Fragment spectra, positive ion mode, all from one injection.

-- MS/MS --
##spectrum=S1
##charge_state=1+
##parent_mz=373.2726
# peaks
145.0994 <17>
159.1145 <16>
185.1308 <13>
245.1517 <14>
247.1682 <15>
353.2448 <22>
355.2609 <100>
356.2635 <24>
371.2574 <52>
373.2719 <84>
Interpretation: cholic acid, CC(CCC(=O)O)C1CCC2C3C(O)CC4CC(O)CCC4(C)C3CC(O)C12C or a close isomer (C24H40O5, [M+H-2H2O]+). Class: Steroids and steroid derivatives. (p = 0.93). Retention time: 4.7 min.
Possible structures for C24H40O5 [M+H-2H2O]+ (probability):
- cholic acid, CC(CCC(=O)O)C1CCC2C3C(O)CC4CC(O)CCC4(C)C3CC(O)C12C 0.17
- CC(CCC(=O)O)C1CC2C3C(O)CC4CC(O)CCC4(C)C3CC(O)C2(C)C1 0.05
- 3alpha,12alpha,15alpha-Trihydroxy-5beta-cholan-24-oic Acid, CC(CCC(=O)O)C1CC(O)C2C3CCC4CC(O)CCC4(C)C3CC(O)C12C 0.03
- 1,3,12-Trihydroxycholan-24-oic acid, CC(CCC(=O)O)C1CCC2C3CCC4CC(O)CC(O)C4(C)C3CC(O)C12C 0.03
- something else 0.72
Assigned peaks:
- 145.0994 = C11H13+
- 185.1308 = C14H17+
- 245.1517 = C16H21O2+
- 247.1682 = C16H23O2+
- 355.2609 = C24H35O2+ loss of H2O
- 373.2719 = C24H37O3+ precursor

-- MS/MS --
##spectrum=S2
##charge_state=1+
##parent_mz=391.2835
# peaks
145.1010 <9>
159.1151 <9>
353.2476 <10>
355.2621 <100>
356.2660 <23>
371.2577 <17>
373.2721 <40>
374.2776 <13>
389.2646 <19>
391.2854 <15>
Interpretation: Composition C24H39O4+; not identified further. (p = 1.00). Retention time: 4.8 min.
Assigned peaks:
- 145.1010 = C11H13+
- 159.1151 = C12H15+
- 355.2621 = C24H35O2+ loss of 2 H2O
- 373.2721 = C24H37O3+ loss of H2O
- 391.2854 = C24H39O4+ precursor

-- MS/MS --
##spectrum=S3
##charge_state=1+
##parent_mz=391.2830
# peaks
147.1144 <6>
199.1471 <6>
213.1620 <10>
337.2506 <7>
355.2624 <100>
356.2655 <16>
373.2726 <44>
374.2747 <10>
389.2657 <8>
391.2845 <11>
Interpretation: Composition C24H39O4+; not identified further. Class: Steroids and steroid derivatives. (p = 1.00). Retention time: 4.8 min.
Assigned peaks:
- 199.1471 = C15H19+
- 213.1620 = C16H21+
- 337.2506 = C24H33O+ loss of 3 H2O
- 355.2624 = C24H35O2+ loss of 2 H2O
- 373.2726 = C24H37O3+ loss of H2O
- 391.2845 = C24H39O4+ precursor

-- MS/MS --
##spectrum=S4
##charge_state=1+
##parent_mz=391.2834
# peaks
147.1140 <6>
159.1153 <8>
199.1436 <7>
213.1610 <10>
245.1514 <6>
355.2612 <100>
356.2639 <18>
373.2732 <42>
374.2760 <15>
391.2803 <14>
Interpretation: Composition C24H39O4+; not identified further. (p = 1.00). Retention time: 4.8 min.
Assigned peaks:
- 159.1153 = C12H15+
- 213.1610 = C16H21+
- 245.1514 = C16H21O2+
- 355.2612 = C24H35O2+ loss of 2 H2O
- 373.2732 = C24H37O3+ loss of H2O
- 391.2803 = C24H39O4+ precursor

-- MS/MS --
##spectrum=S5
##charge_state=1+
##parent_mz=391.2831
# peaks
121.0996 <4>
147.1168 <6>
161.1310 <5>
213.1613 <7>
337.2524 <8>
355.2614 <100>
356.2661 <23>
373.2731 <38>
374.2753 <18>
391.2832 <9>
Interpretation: Composition C24H39O4+; not identified further. (p = 1.00). Retention time: 4.8 min.
Assigned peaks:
- 121.0996 = C9H13+
- 147.1168 = C11H15+
- 161.1310 = C12H17+
- 213.1613 = C16H21+
- 337.2524 = C24H33O+ loss of 3 H2O
- 355.2614 = C24H35O2+ loss of 2 H2O
- 373.2731 = C24H37O3+ loss of H2O
- 391.2832 = C24H39O4+ precursor

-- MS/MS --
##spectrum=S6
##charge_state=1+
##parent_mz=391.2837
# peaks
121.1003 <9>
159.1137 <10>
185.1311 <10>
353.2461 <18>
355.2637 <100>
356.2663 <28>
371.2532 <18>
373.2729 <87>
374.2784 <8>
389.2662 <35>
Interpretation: Composition C24H39O4+; not identified further. (p = 1.00). Retention time: 4.9 min.
Assigned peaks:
- 121.1003 = C9H13+
- 185.1311 = C14H17+
- 355.2637 = C24H35O2+ loss of 2 H2O
- 373.2729 = C24H37O3+ loss of H2O

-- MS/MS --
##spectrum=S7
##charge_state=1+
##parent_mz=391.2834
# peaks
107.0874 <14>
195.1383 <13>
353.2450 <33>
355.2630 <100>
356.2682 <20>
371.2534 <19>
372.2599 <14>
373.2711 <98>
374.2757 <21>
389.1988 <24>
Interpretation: Composition C24H39O4+; not identified further. Class: Steroids and steroid derivatives. (p = 1.00). Retention time: 5.0 min.
Assigned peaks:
- 195.1383 = C12H19O2+
- 355.2630 = C24H35O2+ loss of 2 H2O
- 373.2711 = C24H37O3+ loss of H2O

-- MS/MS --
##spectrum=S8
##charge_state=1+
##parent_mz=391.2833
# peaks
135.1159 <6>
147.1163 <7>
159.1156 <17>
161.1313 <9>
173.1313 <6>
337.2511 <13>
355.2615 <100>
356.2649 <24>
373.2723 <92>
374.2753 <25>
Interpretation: Composition C24H39O4+; not identified further. (p = 1.00). Retention time: 5.1 min.
Assigned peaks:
- 135.1159 = C10H15+
- 147.1163 = C11H15+
- 159.1156 = C12H15+
- 161.1313 = C12H17+
- 173.1313 = C13H17+
- 337.2511 = C24H33O+ loss of 3 H2O
- 355.2615 = C24H35O2+ loss of 2 H2O
- 373.2723 = C24H37O3+ loss of H2O

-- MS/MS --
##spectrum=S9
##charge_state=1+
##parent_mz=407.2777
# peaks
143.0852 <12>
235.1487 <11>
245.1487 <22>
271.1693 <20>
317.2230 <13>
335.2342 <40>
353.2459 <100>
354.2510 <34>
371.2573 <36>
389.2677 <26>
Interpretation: Composition C24H39O5+; not identified further. Class: Steroids and steroid derivatives. (p = 1.00). Retention time: 5.2 min.
Assigned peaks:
- 143.0852 = C11H11+
- 317.2230 = C24H29+ loss of H10O5
- 335.2342 = C24H31O+ loss of H8O4
- 353.2459 = C24H33O2+ loss of 3 H2O
- 371.2573 = C24H35O3+ loss of 2 H2O
- 389.2677 = C24H37O4+ loss of H2O

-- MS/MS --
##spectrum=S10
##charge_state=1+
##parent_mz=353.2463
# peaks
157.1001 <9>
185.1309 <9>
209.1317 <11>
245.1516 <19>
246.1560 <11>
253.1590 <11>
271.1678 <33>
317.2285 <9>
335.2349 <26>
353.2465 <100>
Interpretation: Composition C24H33O2+; not identified further. Possibly formed in the source. (p = 1.00). Retention time: 5.2 min.
Assigned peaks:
- 157.1001 = C12H13+
- 185.1309 = C14H17+
- 209.1317 = C16H17+
- 245.1516 = C16H21O2+
- 253.1590 = C18H21O+
- 271.1678 = C18H23O2+ loss of C6H10
- 335.2349 = C24H31O+ loss of H2O
- 353.2465 = C24H33O2+ precursor

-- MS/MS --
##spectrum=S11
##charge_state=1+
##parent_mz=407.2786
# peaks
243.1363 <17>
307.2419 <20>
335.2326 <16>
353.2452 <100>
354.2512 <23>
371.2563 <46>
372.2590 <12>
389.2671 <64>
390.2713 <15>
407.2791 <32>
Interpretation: Level 3: C24H38O5 | [M+H]+ | 3-alpha-7-beta-12-keto or isomer | CC(CCC(=O)O)C1CCC2C3C(O)CC4CC(O)CCC4(C)C3CC(=O)C12C. Retention time: 5.2 min.
Assigned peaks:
- 307.2419 = C23H31+
- 335.2326 = C24H31O+ loss of H8O4
- 353.2452 = C24H33O2+ loss of 3 H2O
- 371.2563 = C24H35O3+ loss of 2 H2O
- 389.2671 = C24H37O4+ loss of H2O
- 407.2791 = C24H39O5+ precursor

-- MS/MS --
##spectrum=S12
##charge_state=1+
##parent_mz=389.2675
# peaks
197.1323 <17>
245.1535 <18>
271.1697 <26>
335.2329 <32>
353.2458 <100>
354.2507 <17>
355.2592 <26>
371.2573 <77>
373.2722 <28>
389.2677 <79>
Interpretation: Composition C24H37O4+; not identified further. Class: Steroids and steroid derivatives. (p = 1.00). Retention time: 5.2 min.
Assigned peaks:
- 197.1323 = C15H17+
- 245.1535 = C16H21O2+
- 271.1697 = C18H23O2+
- 335.2329 = C24H31O+ loss of 3 H2O
- 353.2458 = C24H33O2+ loss of 2 H2O
- 371.2573 = C24H35O3+ loss of H2O
- 389.2677 = C24H37O4+ precursor

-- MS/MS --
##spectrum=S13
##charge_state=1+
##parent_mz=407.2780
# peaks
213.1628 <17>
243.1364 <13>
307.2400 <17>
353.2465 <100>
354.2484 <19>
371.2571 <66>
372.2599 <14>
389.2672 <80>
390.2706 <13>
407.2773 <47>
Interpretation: Tentative: 3-alpha-7-beta-12-keto (C24H38O5, [M+H]+), C1(C(C)CCC(=O)O)CCC2C3C(O)CC4CC(O)CCC4(C)C3CC(=O)C12C, or a close isomer. Retention time: 5.2 min.
Assigned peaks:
- 213.1628 = C16H21+
- 307.2400 = C23H31+
- 353.2465 = C24H33O2+ loss of 3 H2O
- 371.2571 = C24H35O3+ loss of 2 H2O
- 389.2672 = C24H37O4+ loss of H2O
- 407.2773 = C24H39O5+ precursor

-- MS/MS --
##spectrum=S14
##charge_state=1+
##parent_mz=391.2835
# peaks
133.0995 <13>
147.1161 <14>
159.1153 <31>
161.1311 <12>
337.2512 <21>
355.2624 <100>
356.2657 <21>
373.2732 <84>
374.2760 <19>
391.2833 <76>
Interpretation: Composition C24H39O4+; not identified further. (p = 1.00). Retention time: 5.3 min.
Assigned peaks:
- 133.0995 = C10H13+
- 147.1161 = C11H15+
- 159.1153 = C12H15+
- 161.1311 = C12H17+
- 337.2512 = C24H33O+ loss of 3 H2O
- 355.2624 = C24H35O2+ loss of 2 H2O
- 373.2732 = C24H37O3+ loss of H2O
- 391.2833 = C24H39O4+ precursor

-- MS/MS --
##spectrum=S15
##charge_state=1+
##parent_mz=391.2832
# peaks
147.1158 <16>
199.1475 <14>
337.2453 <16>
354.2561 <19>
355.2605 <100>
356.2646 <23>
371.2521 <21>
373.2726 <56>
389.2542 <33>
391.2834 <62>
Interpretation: Composition C24H39O4+; not identified further. (p = 1.00). Retention time: 5.4 min.
Assigned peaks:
- 147.1158 = C11H15+
- 199.1475 = C15H19+
- 355.2605 = C24H35O2+ loss of 2 H2O
- 373.2726 = C24H37O3+ loss of H2O
- 391.2834 = C24H39O4+ precursor

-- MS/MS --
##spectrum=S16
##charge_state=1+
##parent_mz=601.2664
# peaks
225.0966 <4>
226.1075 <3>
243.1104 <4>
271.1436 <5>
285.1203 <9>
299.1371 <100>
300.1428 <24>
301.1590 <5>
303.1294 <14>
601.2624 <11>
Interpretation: Composition C33H37N4O7+; not identified further. (p = 0.95). Retention time: 5.5 min.
Assigned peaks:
- 243.1104 = C14H15N2O2+
- 271.1436 = C16H19N2O2+
- 299.1371 = C17H19N2O3+
- 301.1590 = C22H21O+
- 303.1294 = C11H19N4O6+
- 601.2624 = C33H37N4O7+ precursor

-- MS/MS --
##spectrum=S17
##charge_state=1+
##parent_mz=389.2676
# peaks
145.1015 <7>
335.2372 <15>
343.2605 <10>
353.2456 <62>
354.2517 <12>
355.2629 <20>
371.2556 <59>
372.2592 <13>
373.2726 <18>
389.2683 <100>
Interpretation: Composition C24H37O4+; not identified further. Class: Steroids and steroid derivatives. Possibly formed in the source. (p = 1.00). Retention time: 5.6 min.
Assigned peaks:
- 145.1015 = C11H13+
- 335.2372 = C24H31O+ loss of 3 H2O
- 343.2605 = C23H35O2+ loss of CH2O2
- 353.2456 = C24H33O2+ loss of 2 H2O
- 371.2556 = C24H35O3+ loss of H2O
- 389.2683 = C24H37O4+ precursor

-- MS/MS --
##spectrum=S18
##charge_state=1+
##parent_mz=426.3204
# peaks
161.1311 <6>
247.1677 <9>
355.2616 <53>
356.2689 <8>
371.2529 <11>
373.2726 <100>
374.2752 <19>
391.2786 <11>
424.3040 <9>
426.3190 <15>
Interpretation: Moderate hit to cholic acid, CC(CCC(=O)O)C1CCC2C3C(O)CC4CC(O)CCC4(C)C3CC(O)C12C; C24H40O5 as [M+NH4]+. The formula is firmer than the structure. Retention time: 5.6 min.
Assigned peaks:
- 161.1311 = C12H17+
- 355.2616 = C24H35O2+ loss of H9NO3
- 373.2726 = C24H37O3+ loss of 2 H2O + NH3
- 426.3190 = C24H44NO5+ precursor

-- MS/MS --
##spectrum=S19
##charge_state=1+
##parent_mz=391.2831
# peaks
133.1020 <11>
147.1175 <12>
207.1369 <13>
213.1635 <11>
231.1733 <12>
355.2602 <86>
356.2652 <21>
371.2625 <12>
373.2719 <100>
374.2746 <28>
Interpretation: Composition C24H39O4+; not identified further. (p = 1.00). Retention time: 5.6 min.
Assigned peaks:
- 147.1175 = C11H15+
- 207.1369 = C13H19O2+
- 213.1635 = C16H21+
- 231.1733 = C16H23O+
- 355.2602 = C24H35O2+ loss of 2 H2O
- 373.2719 = C24H37O3+ loss of H2O

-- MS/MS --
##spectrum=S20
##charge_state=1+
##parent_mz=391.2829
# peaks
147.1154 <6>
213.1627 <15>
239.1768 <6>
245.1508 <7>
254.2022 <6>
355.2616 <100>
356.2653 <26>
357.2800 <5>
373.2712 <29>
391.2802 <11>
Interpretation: Composition C24H39O4+; not identified further. Class: Steroids and steroid derivatives. (p = 1.00). Retention time: 5.7 min.
Assigned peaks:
- 147.1154 = C11H15+
- 213.1627 = C16H21+
- 245.1508 = C16H21O2+
- 355.2616 = C24H35O2+ loss of 2 H2O
- 373.2712 = C24H37O3+ loss of H2O
- 391.2802 = C24H39O4+ precursor

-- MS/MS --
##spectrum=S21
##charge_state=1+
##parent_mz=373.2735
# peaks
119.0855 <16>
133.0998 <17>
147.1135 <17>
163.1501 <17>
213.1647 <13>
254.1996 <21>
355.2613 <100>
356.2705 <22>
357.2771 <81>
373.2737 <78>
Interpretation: Composition C24H37O3+; not identified further. Class: Steroids and steroid derivatives. Possibly formed in the source. (p = 0.99). Retention time: 5.7 min.
Assigned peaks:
- 119.0855 = C9H11+
- 133.0998 = C10H13+
- 355.2613 = C24H35O2+ loss of H2O
- 373.2737 = C24H37O3+ precursor

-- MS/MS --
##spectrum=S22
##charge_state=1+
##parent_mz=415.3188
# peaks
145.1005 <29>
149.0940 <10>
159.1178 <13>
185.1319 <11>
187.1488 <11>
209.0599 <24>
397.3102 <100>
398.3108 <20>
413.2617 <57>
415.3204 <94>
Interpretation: Composition C27H43O3+; not identified further. (p = 0.99). Retention time: 5.9 min.
Assigned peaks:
- 145.1005 = C11H13+
- 149.0940 = C10H13O+
- 185.1319 = C14H17+
- 187.1488 = C14H19+
- 397.3102 = C27H41O2+ loss of H2O
- 415.3204 = C27H43O3+ precursor

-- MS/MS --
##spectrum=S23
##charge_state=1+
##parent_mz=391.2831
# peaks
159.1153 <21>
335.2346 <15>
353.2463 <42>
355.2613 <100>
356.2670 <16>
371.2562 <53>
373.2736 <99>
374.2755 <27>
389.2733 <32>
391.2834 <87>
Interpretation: Composition C24H39O4+; not identified further. (p = 1.00). Retention time: 6.0 min.
Assigned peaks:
- 159.1153 = C12H15+
- 355.2613 = C24H35O2+ loss of 2 H2O
- 373.2736 = C24H37O3+ loss of H2O
- 391.2834 = C24H39O4+ precursor

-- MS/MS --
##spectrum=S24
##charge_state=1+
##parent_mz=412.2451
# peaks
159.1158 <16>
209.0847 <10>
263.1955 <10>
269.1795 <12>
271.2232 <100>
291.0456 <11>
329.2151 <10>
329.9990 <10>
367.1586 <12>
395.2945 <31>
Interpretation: Level 3: LPE 13:0 | C18H38NO7P | [M+H]+. Retention time: 6.1 min.
Assigned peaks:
- 159.1158 = C12H15+
- 271.2232 = C16H31O3+

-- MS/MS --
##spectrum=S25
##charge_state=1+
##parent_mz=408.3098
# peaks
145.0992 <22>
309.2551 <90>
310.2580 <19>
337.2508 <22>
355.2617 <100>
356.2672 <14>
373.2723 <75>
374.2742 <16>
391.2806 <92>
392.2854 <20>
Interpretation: Composition C24H42NO4+; not identified further. (p = 1.00). Retention time: 6.3 min.
Assigned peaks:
- 145.0992 = C11H13+
- 309.2551 = C23H33+ loss of CH9NO4
- 337.2508 = C24H33O+ loss of H9NO3
- 355.2617 = C24H35O2+ loss of 2 H2O + NH3
- 373.2723 = C24H37O3+ loss of H2O + NH3
- 391.2806 = C24H39O4+ loss of NH3

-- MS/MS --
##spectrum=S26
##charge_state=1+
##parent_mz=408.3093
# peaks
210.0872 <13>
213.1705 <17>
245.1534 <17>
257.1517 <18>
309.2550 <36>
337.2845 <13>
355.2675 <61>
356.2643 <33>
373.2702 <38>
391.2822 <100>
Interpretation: Composition C24H42NO4+; not identified further. Class: Steroids and steroid derivatives. (p = 0.99). Retention time: 6.3 min.
Assigned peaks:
- 309.2550 = C23H33+ loss of CH9NO4
- 373.2702 = C24H37O3+ loss of H2O + NH3
- 391.2822 = C24H39O4+ loss of NH3

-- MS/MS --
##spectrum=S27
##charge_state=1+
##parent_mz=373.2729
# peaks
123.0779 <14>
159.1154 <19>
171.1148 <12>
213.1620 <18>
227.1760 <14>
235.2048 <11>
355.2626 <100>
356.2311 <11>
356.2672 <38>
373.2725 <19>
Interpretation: Composition C24H37O3+; not identified further. Class: Steroids and steroid derivatives. (p = 0.99). Retention time: 6.4 min.
Assigned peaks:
- 159.1154 = C12H15+
- 171.1148 = C13H15+
- 213.1620 = C16H21+
- 235.2048 = C16H27O+
- 355.2626 = C24H35O2+ loss of H2O
- 373.2725 = C24H37O3+ precursor

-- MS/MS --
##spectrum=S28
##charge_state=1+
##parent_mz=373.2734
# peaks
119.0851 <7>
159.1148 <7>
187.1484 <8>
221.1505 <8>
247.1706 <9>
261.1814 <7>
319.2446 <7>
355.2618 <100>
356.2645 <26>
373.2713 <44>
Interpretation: Composition C24H37O3+; not identified further. (p = 0.97). Retention time: 6.5 min.
Assigned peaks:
- 119.0851 = C9H11+
- 159.1148 = C12H15+
- 187.1484 = C14H19+
- 261.1814 = C17H25O2+
- 355.2618 = C24H35O2+ loss of H2O
- 373.2713 = C24H37O3+ precursor

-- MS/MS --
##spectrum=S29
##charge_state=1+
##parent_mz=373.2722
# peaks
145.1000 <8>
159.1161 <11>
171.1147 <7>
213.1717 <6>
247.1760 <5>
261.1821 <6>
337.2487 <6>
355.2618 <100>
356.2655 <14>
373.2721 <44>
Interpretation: Composition C24H37O3+; not identified further. Class: Steroids and steroid derivatives. (p = 1.00). Retention time: 6.5 min.
Assigned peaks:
- 145.1000 = C11H13+
- 159.1161 = C12H15+
- 171.1147 = C13H15+
- 261.1821 = C17H25O2+
- 337.2487 = C24H33O+ loss of 2 H2O
- 355.2618 = C24H35O2+ loss of H2O
- 373.2721 = C24H37O3+ precursor

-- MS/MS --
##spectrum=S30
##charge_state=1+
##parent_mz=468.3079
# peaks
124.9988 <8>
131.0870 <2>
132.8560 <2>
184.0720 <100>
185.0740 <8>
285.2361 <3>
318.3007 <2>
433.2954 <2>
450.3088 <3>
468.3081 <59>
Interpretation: Composition C22H47NO7P+; not identified further. Class: Glycerophospholipids. (p = 1.00). Retention time: 6.5 min.
Assigned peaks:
- 124.9988 = C2H6O4P+
- 184.0720 = C5H15NO4P+
- 468.3081 = C22H47NO7P+ precursor

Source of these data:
Organism or sample type: Mus musculus
Mass spectrometer: maXis
Preparation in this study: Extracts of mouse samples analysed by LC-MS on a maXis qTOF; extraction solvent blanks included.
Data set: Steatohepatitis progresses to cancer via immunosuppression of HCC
